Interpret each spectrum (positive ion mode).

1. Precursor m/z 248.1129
(248.1120,764) <C10H18NO6+ (precursor)>
(230.1020,999) <C10H16NO5+ loss of H2O>
(187.9821,122)
(170.0811,557) <C8H12NO3+ loss of C2H6O3>
(156.0657,127) <C7H10NO3+ loss of C3H8O3>
(152.0706,134) <C8H10NO2+ loss of C2H8O4>
(138.0549,268) <C7H8NO2+ loss of C3H10O4>
(126.0549,125) <C6H8NO2+ loss of C4H10O4>
(118.0859,161) <C5H12NO2+ loss of C5H6O4>
(110.0599,111) <C6H8NO+ loss of C4H10O5>
Assignment: The ion is C10H18NO6+. tR 55 s.

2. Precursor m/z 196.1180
(190.9530,182)
(172.9426,157)
(164.0569,229)
(147.0652,247) <C6H11O4+ loss of CH7NO>
(129.0544,254) <C6H9O3+ loss of CH9NO2>
(101.0595,113) <C5H9O2+ loss of C2H9NO3>
(99.0442,120) <C5H7O2+ loss of C2H11NO3>
(87.0441,999) <C4H7O2+ loss of C3H11NO3>
(85.0285,215) <C4H5O2+ loss of C3H13NO3>
(75.0443,528) <C3H7O2+ loss of C4H11NO3>
Assignment: Likely formula C7H14O5 ([M+NH4]+, ion C7H18NO5+). Likely class: Organooxygen compounds. tR 58 s.
Candidates for C7H14O5 [M+NH4]+, with the chance of each: 2-(dimethoxymethyl)oxolane-3,4-diol, COC(OC)C1OCC(O)C1O: 4%; 5-(hydroxymethyl)-2,4-dimethoxyoxolan-3-ol, COC1OC(CO)C(OC)C1O: 3%; 2-(hydroxymethyl)-4,5-dimethoxyoxolan-3-ol, COC1OC(CO)C(O)C1OC: 3%; other: 90%

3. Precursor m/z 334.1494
(316.1361,89)
(302.1223,35)
(224.0921,22)
(179.0699,35)
(160.0968,999) <C7H14NO3+ loss of C7H10O5>
(128.0701,44) <C6H10NO2+>
(110.0600,38)
(99.0440,23)
(98.0604,37)
(95.0493,90) <C6H7O+>
Assignment: Tentative composition C14H24NO8+. tR 64 s.

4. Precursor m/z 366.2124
(348.2017,999) <C16H30NO7+ loss of H2O>
(348.1124,191)
(330.1907,314) <C16H28NO6+ loss of 2 H2O>
(236.1491,183) <C10H22NO5+ loss of C6H10O3>
(218.1385,305) <C10H20NO4+ loss of C6H12O4>
(183.1014,259) <C10H15O3+ loss of C6H17NO5>
(174.1132,334) <C8H16NO3+ loss of C8H16O5>
(112.0754,203) <C6H10NO+>
(88.0757,238) <C4H10NO+>
(87.0442,186) <C4H7O2+>
Assignment: Tentative composition C16H32NO8+. tR 78 s.

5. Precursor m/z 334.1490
(316.1559,551)
(202.1068,445) <C9H16NO4+ loss of C5H8O4>
(184.0968,444) <C9H14NO3+ loss of C5H10O5>
(182.1175,383) <C10H16NO2+ loss of C4H8O6>
(142.0861,459)
(128.0706,628)
(125.0596,999) <C7H9O2+>
(111.0442,633) <C6H7O2+>
(86.0601,880)
(83.0492,488) <C5H7O+>
Assignment: The ion is C14H24NO8+. tR 165 s.

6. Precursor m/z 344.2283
(327.1996,334) <C14H31O8+ loss of NH3>
(327.1085,106)
(326.2436,140)
(309.0973,116)
(244.2019,120)
(227.1758,115)
(177.1122,177) <C8H17O4+ loss of C6H17NO4>
(133.0859,702) <C6H13O3+>
(114.0913,261)
(89.0597,999) <C4H9O2+>
Assignment: The ion is C14H34NO8+. Likely class: Organooxygen compounds. tR 198 s.

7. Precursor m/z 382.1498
(382.1507,747) <C18H24NO8+ (precursor)>
(365.1629,592)
(365.1257,703)
(364.1384,720) <C18H22NO7+ loss of H2O>
(350.1273,390)
(347.1509,597)
(347.1136,621) <C18H19O7+ loss of H2O + NH3>
(304.1199,381)
(157.0495,413) <C7H9O4+>
(99.0441,999) <C5H7O2+>
Assignment: The ion is C18H24NO8+. tR 245 s.

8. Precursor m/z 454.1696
(454.1676,502) <C19H29NNaO10+ (precursor)>
(437.1838,497)
(437.1412,534) <C19H26NaO10+ loss of NH3>
(419.1797,999)
(419.1308,818)
(401.1613,763)
(373.1689,596)
(373.1243,494)
(355.1542,493)
(341.1381,498)
Assignment: The ion is C19H29NNaO10+. Another ion of the same compound would help confirm this. tR 307 s.

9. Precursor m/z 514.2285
(479.1931,497) <C24H31O10+ loss of H2O + NH3>
(447.3463,402)
(447.1663,605) <C23H27O9+ loss of CH9NO2>
(419.1730,508)
(369.1314,383) <C21H21O6+ loss of C3H15NO5>
(341.1388,435)
(327.1234,428)
(196.0971,724) <C10H14NO3+>
(167.0710,377) <C9H11O3+>
(164.0706,999) <C9H10NO2+>
Assignment: The ion is C24H36NO11+. tR 379 s.

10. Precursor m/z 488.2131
(453.1758,793) <C22H29O10+ loss of H2O + NH3>
(439.1589,735) <C21H27O10+ loss of CH7NO>
(421.1452,910)
(393.1553,999) <C20H25O8+ loss of C2H9NO3>
(375.1428,879) <C20H23O7+ loss of C2H11NO4>
(361.1284,983) <C19H21O7+ loss of C3H13NO4>
(343.1179,719) <C19H19O6+ loss of C3H15NO5>
(333.1331,759)
(315.1227,879)
(287.1274,672)
Assignment: Likely formula C22H30O11 ([M+NH4]+, ion C22H34NO11+). tR 385 s.

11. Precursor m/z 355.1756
(305.1382,923) <C17H21O5+ loss of CH6O2>
(277.1433,621) <C16H21O4+ loss of C2H6O3>
(259.1331,999) <C16H19O3+ loss of C2H8O4>
(231.1018,718)
(227.1070,648) <C15H15O2+ loss of C3H12O5>
(217.1221,625) <C14H17O2+ loss of C4H10O5>
(217.0867,672)
(203.1064,865) <C13H15O2+ loss of C5H12O5>
(199.1118,726)
(189.0911,600) <C12H13O2+ loss of C6H14O5>
Assignment: Likely formula C18H26O7 ([M+H]+, ion C18H27O7+). tR 393 s.

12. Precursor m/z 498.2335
(463.1977,783) <C24H31O9+ loss of H2O + NH3>
(449.1837,793)
(431.1697,999) <C23H27O8+ loss of CH9NO2>
(417.1963,472)
(403.1771,724) <C22H27O7+ loss of C2H9NO3>
(385.1641,715) <C22H25O6+ loss of C2H11NO4>
(371.1483,600) <C21H23O6+ loss of C3H13NO4>
(357.1696,536) <C21H25O5+ loss of C3H11NO5>
(343.1541,599)
(325.1432,622)
Assignment: Likely formula C24H32O10 ([M+NH4]+, ion C24H36NO10+). tR 430 s.

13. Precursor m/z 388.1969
(353.1609,631) <C18H25O7+ loss of H2O + NH3>
(339.1439,731) <C17H23O7+ loss of CH7NO>
(321.1331,787) <C17H21O6+ loss of CH9NO2>
(293.1378,999) <C16H21O5+ loss of C2H9NO3>
(279.1227,613) <C15H19O5+ loss of C3H11NO3>
(261.1121,847) <C15H17O4+ loss of C3H13NO4>
(233.1174,808)
(219.1019,664)
(205.1222,592) <C13H17O2+ loss of C5H13NO6>
(173.0962,571) <C12H13O+>
Assignment: Likely formula C18H26O8 ([M+NH4]+, ion C18H30NO8+). tR 449 s.

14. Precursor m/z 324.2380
(307.1899,117)
(307.1533,142)
(292.1567,53)
(289.1794,88)
(289.1439,64)
(275.1272,61)
(261.1848,52)
(247.1335,71)
(229.1223,53)
(157.1223,999) <C9H17O2+ loss of C6H17NO4>
Assignment: Likely formula C15H30O6 ([M+NH4]+, ion C15H34NO6+). tR 492 s.

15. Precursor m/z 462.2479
(444.2376,999) <C25H34NO6+ loss of H2O>
(427.2105,175) <C25H31O6+ loss of H2O + NH3>
(426.2268,198) <C25H32NO5+ loss of 2 H2O>
(318.1701,454) <C18H24NO4+ loss of C7H12O3>
(300.1591,319) <C18H22NO3+ loss of C7H14O4>
(173.1327,245) <C13H17+>
(147.1168,317) <C11H15+>
(107.0856,187) <C8H11+>
(105.0698,213) <C8H9+>
(93.0700,171) <C7H9+>
Assignment: The ion is C25H36NO7+. tR 533 s.

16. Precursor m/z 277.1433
(277.1435,639) <C16H21O4+ (precursor)>
(259.1328,748) <C16H19O3+ loss of H2O>
(241.1223,344) <C16H17O2+ loss of 2 H2O>
(231.1380,999) <C15H19O2+ loss of CH2O2>
(217.1220,401) <C14H17O2+ loss of C2H4O2>
(203.1066,357) <C13H15O2+ loss of C3H6O2>
(189.1273,268) <C13H17O+ loss of C3H4O3>
(189.0909,302) <C12H13O2+ loss of C4H8O2>
(165.0913,235) <C10H13O2+ loss of C6H8O2>
(157.1017,237) <C12H13+ loss of C4H8O4>
Assignment: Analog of Terrecyclic Acid (C=C1C(=O)CC2C3CCC(C(=O)O)C12CC3(C)C); mass difference +27.9949, +CO. That gives C16H20O4 ([M+H]+). The link is tentative. tR 545 s.

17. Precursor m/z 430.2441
(381.1952,320)
(349.1648,999) <C19H25O6+ loss of C2H11NO2>
(317.1374,978) <C18H21O5+ loss of C3H15NO3>
(299.1273,444) <C18H19O4+ loss of C3H17NO4>
(289.1425,349)
(285.1123,639)
(271.1325,310)
(257.1169,500)
(239.1069,324)
(133.0283,607) <C8H5O2+>
Assignment: Likely formula C21H32O8 ([M+NH4]+, ion C21H36NO8+). tR 568 s.

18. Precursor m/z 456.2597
(407.2082,579) <C22H31O7+ loss of CH7NO>
(375.1801,999) <C21H27O6+ loss of C2H11NO2>
(343.1537,808) <C20H23O5+ loss of C3H15NO3>
(325.1438,314) <C20H21O4+ loss of C3H17NO4>
(315.1584,497)
(311.1281,388)
(297.1479,327)
(283.1327,526)
(265.1220,331)
(255.1383,313)
Assignment: Likely formula C23H34O8 ([M+NH4]+, ion C23H38NO8+). tR 593 s.

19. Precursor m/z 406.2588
(406.2613,999) <C23H36NO5+ (precursor)>
(371.2225,623) <C23H31O4+ loss of H2O + NH3>
(133.1013,476) <C10H13+>
(121.1010,456) <C9H13+>
(119.0854,534) <C9H11+>
(118.0496,498) <C4H8NO3+>
(109.1011,530) <C8H13+>
(107.0854,443) <C8H11+>
(105.0698,427) <C8H9+>
(95.0855,867) <C7H11+>
Assignment: The ion is C23H36NO5+. tR 612 s.

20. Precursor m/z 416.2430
(416.2440,779) <C24H34NO5+ (precursor)>
(398.2326,999) <C24H32NO4+ loss of H2O>
(380.2219,157) <C24H30NO3+ loss of 2 H2O>
(354.2426,243) <C23H32NO2+ loss of CH2O3>
(316.1539,158) <C18H22NO4+ loss of C6H12O>
(274.1069,160) <C15H16NO4+ loss of C9H18O>
(191.1793,438) <C14H23+>
(137.1325,177) <C10H17+>
(109.1011,179) <C8H13+>
(95.0854,236) <C7H11+>
Assignment: The ion is C24H34NO5+. tR 618 s.

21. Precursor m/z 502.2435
(440.2430,666) <C26H34NO5+ loss of CH2O3>
(408.2168,173) <C25H30NO4+ loss of C2H6O4>
(280.0449,119) <C12H10NO7+>
(266.0643,107) <C12H12NO6+>
(250.0711,120) <C12H12NO5+>
(248.0552,678) <C12H10NO5+>
(220.0604,158) <C11H10NO4+>
(191.1794,999) <C14H23+>
(109.1011,118) <C8H13+>
(95.0856,136) <C7H11+>
Assignment: The ion is C27H36NO8+. tR 619 s.

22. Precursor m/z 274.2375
(257.2112,120) <C15H29O3+ loss of NH3>
(243.1954,999) <C14H27O3+ loss of CH5N>
(207.1743,145) <C14H23O+ loss of CH9NO2>
(189.1637,283) <C14H21+ loss of CH11NO3>
(123.1167,134) <C9H15+ loss of C6H17NO3>
(109.1012,163) <C8H13+ loss of C7H19NO3>
(99.0804,200) <C6H11O+ loss of C9H21NO2>
(95.0855,143) <C7H11+ loss of C8H21NO3>
(85.0649,160) <C5H9O+ loss of C10H23NO2>
(81.0700,118) <C6H9+ loss of C9H23NO3>
Assignment: The ion is C15H32NO3+. tR 633 s.

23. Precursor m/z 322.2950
(185.1535,322)
(155.1429,261) <C10H19O+ loss of C7H21NO3>
(151.0964,684) <C6H15O4+ loss of C11H25N>
(133.0862,276)
(123.1167,188) <C9H15+ loss of C8H25NO4>
(109.1012,196) <C8H13+>
(95.0856,243) <C7H11+>
(89.0597,999)
(85.1013,236) <C6H13+>
(81.0699,184) <C6H9+>
Assignment: Likely formula C17H36O4 ([M+NH4]+, ion C17H40NO4+). tR 642 s.
Candidates for C17H36O4 [M+NH4]+, with the chance of each: 2-[2-(2-undecoxyethoxy)ethoxy]ethanol, CCCCCCCCCCCOCCOCCOCCO: 47%; other: 53%

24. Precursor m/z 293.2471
(293.2470,667) <C19H33O2+ (precursor)>
(275.2364,618) <C19H31O+ loss of H2O>
(257.2261,999) <C19H29+ loss of 2 H2O>
(201.1635,329)
(135.1167,309) <C10H15+ loss of C9H18O2>
(121.1011,288) <C9H13+ loss of C10H20O2>
(109.1012,436) <C8H13+ loss of C11H20O2>
(107.0855,272) <C8H11+ loss of C11H22O2>
(95.0855,656) <C7H11+ loss of C12H22O2>
(81.0700,436) <C6H9+>
Assignment: The ion is C19H33O2+. tR 646 s.

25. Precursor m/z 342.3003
(325.2734,168) <C20H37O3+ loss of NH3>
(307.2626,999) <C20H35O2+ loss of H2O + NH3>
(292.2349,86)
(289.2523,135) <C20H33O+ loss of 2 H2O + NH3>
(279.2680,78) <C19H35O+ loss of CH5NO2>
(261.2574,107) <C19H33+ loss of CH7NO3>
(207.1745,79)
(189.1637,79)
(109.1012,74) <C8H13+>
(95.0855,94) <C7H11+>
Assignment: Likely formula C20H36O3 ([M+NH4]+, ion C20H40NO3+). tR 649 s.

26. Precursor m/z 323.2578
(323.2579,999) <C20H35O3+ (precursor)>
(305.2469,448) <C20H33O2+ loss of H2O>
(291.2314,770)
(135.1168,507) <C10H15+ loss of C10H20O3>
(121.1012,560) <C9H13+>
(109.1012,609) <C8H13+>
(95.0855,881) <C7H11+>
(93.0699,452) <C7H9+>
(83.0857,449) <C6H11+>
(81.0701,779) <C6H9+>
Assignment: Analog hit: FA 20:2 | [M+H]+ | delta +13.9793 | +O -H2. So [M+H]+ of C20H34O3. Likely change: CH2 oxidized to a carbonyl. The formula is firmer than the structure. tR 650 s.

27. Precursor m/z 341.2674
(341.2664,999) <C20H37O4+ (precursor)>
(327.2531,157)
(291.2314,855) <C19H31O2+ loss of CH6O2>
(263.2368,213) <C18H31O+ loss of C2H6O3>
(245.2261,111) <C18H29+ loss of C2H8O4>
(135.1167,104) <C10H15+>
(121.1011,105) <C9H13+>
(109.1012,106) <C8H13+>
(95.0855,150) <C7H11+>
(81.0700,122) <C6H9+>
Assignment: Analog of Nephromopsic acid (CCCCCCCCCCCCCC1OC(=O)C(C)C1C(=O)O); mass difference +14.0157, +CH2. So [M+H]+ of C20H36O4. The formula is firmer than the structure. tR 655 s.

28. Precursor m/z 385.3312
(335.2942,999) <C22H39O2+ loss of CH6O2>
(317.2835,358) <C22H37O+ loss of CH8O3>
(135.1168,205) <C10H15+>
(123.1167,185) <C9H15+>
(121.1012,243) <C9H13+>
(109.1012,376) <C8H13+>
(97.1013,159) <C7H13+>
(95.0855,485) <C7H11+>
(83.0856,169) <C6H11+>
(81.0700,403) <C6H9+>
Assignment: Likely formula C23H44O4 ([M+H]+, ion C23H45O4+). tR 659 s.

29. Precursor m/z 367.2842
(349.3100,404)
(335.2566,382) <C21H35O3+ loss of CH4O>
(317.2475,999) <C21H33O2+ loss of CH6O2>
(289.2518,307) <C20H33O+ loss of C2H6O3>
(135.1167,311) <C10H15+>
(123.1166,340) <C9H15+>
(121.1013,406) <C9H13+>
(109.1012,554) <C8H13+>
(95.0855,851) <C7H11+>
(81.0700,644) <C6H9+>
Assignment: Precursor ion composition C22H39O4+; no structure assigned. tR 666 s.

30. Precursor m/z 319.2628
(319.2629,999) <C21H35O2+ (precursor)>
(291.2678,506) <C20H35O+ loss of CO>
(179.1430,118) <C12H19O+ loss of C9H16O>
(135.1167,120) <C10H15+ loss of C11H20O2>
(121.1012,144) <C9H13+ loss of C12H22O2>
(109.1012,146) <C8H13+>
(107.0855,142) <C8H11+>
(95.0855,144) <C7H11+>
(93.0699,160) <C7H9+>
(81.0700,153) <C6H9+>
Assignment: The ion is C21H35O2+. tR 670 s.

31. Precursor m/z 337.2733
(319.2631,999) <C21H35O2+ loss of H2O>
(305.2469,108)
(291.2679,456) <C20H35O+ loss of CH2O2>
(273.2572,88) <C20H33+ loss of CH2O2 + H2O>
(121.1013,86) <C9H13+>
(109.1012,121) <C8H13+>
(107.0855,91) <C8H11+>
(97.1012,87) <C7H13+>
(95.0855,143) <C7H11+>
(81.0700,107) <C6H9+>
Assignment: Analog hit: bempedoic acid | CC(C)(CCCCCC(O)CCCCCC(C)(C)C(=O)O)C(=O)O | [M+H-2H2O]+ | delta +28.0313 | +C2H4. Ion formula C21H37O3+. Treat the relationship as a lead only. tR 670 s.

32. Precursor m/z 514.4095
(433.3278,333)
(419.3532,429) <C27H47O3+ loss of C2H9NO3>
(415.3195,389) <C27H43O3+ loss of C2H13NO3>
(401.3428,466) <C27H45O2+ loss of C2H11NO4>
(387.3265,999) <C26H43O2+ loss of C3H13NO4>
(135.1168,342) <C10H15+>
(121.1012,448) <C9H13+>
(109.1012,489) <C8H13+>
(95.0856,736) <C7H11+>
(81.0700,568) <C6H9+>
Assignment: Likely formula C29H52O6 ([M+NH4]+, ion C29H56NO6+). tR 671 s.

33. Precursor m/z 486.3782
(419.3061,405)
(405.2974,358)
(401.3460,492)
(387.2894,999) <C25H39O3+ loss of C2H13NO3>
(359.2950,321) <C24H39O2+ loss of C3H13NO4>
(135.1166,208) <C10H15+>
(121.1009,220) <C9H13+>
(109.1012,229) <C8H13+>
(95.0855,366) <C7H11+>
(81.0700,291) <C6H9+>
Assignment: Likely formula C27H48O6 ([M+NH4]+, ion C27H52NO6+). tR 671 s.

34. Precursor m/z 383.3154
(351.2891,220) <C22H39O3+ loss of CH4O>
(333.2785,999) <C22H37O2+ loss of CH6O2>
(319.2631,112) <C21H35O2+ loss of C2H8O2>
(305.2831,124) <C21H37O+ loss of C2H6O3>
(135.1167,126) <C10H15+>
(121.1011,133) <C9H13+>
(109.1012,130) <C8H13+>
(97.1012,127) <C7H13+>
(95.0855,188) <C7H11+>
(81.0700,139) <C6H9+>
Assignment: Likely formula C23H42O4 ([M+H]+, ion C23H43O4+). tR 673 s.

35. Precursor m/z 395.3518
(363.3261,923) <C24H43O2+ loss of CH4O>
(345.3161,421) <C24H41O+ loss of CH6O2>
(345.2781,438)
(135.1168,484) <C10H15+>
(123.1168,408) <C9H15+>
(121.1010,472) <C9H13+>
(109.1012,759) <C8H13+>
(97.1012,410) <C7H13+>
(95.0855,999) <C7H11+>
(81.0700,732) <C6H9+>
Assignment: The ion is C25H47O3+. tR 675 s.

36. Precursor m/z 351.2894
(333.2785,999) <C22H37O2+ loss of H2O>
(319.2631,167)
(305.2832,384) <C21H37O+ loss of CH2O2>
(287.2731,83) <C21H35+ loss of CH2O2 + H2O>
(135.1167,87) <C10H15+>
(123.1166,80) <C9H15+>
(109.1012,135) <C8H13+>
(95.0854,148) <C7H11+>
(93.0701,78) <C7H9+>
(81.0700,142) <C6H9+>
Assignment: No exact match. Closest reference: bempedoic acid, CC(C)(CCCCCC(O)CCCCCC(C)(C)C(=O)O)C(=O)O ([M+H-2H2O]+ 309.2424), shifted by +42.0470 (+C3H6). Ion formula C22H39O3+. The formula is firmer than the structure. tR 678 s.

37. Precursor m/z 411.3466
(379.3206,653) <C24H43O3+ loss of CH4O>
(361.3102,509) <C24H41O2+ loss of CH6O2>
(347.2944,999) <C23H39O2+ loss of C2H8O2>
(149.1324,351) <C11H17+>
(135.1166,514) <C10H15+>
(121.1011,528) <C9H13+>
(109.1012,450) <C8H13+>
(107.0855,353) <C8H11+>
(95.0855,692) <C7H11+>
(81.0700,618) <C6H9+>
Assignment: Likely formula C25H46O4 ([M+H]+, ion C25H47O4+). tR 680 s.
Candidates for C25H46O4 [M+H]+, with the chance of each: COC(=O)CCCCCCCCCC=CCCCCCCCCCCC(=O)OC (in silico): 14%; other: 86%

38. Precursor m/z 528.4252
(461.3558,276)
(447.3460,999) <C28H47O4+ loss of C2H11NO2>
(429.3343,314) <C28H45O3+ loss of C2H13NO3>
(401.3406,411) <C27H45O2+ loss of C3H13NO4>
(149.1325,267) <C11H17+>
(135.1170,314) <C10H15+>
(121.1010,312) <C9H13+>
(109.1012,435) <C8H13+>
(95.0856,546) <C7H11+>
(81.0700,501) <C6H9+>
Assignment: Likely formula C30H54O6 ([M+NH4]+, ion C30H58NO6+). tR 680 s.

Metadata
Source given for the study: environmental samples
MS platform: Q Exactive
Extract: solid phase extraction (PPL), methanol
Method: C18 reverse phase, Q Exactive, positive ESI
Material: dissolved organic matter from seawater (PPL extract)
Project: Lab ETNP 2017 and 2018
Repository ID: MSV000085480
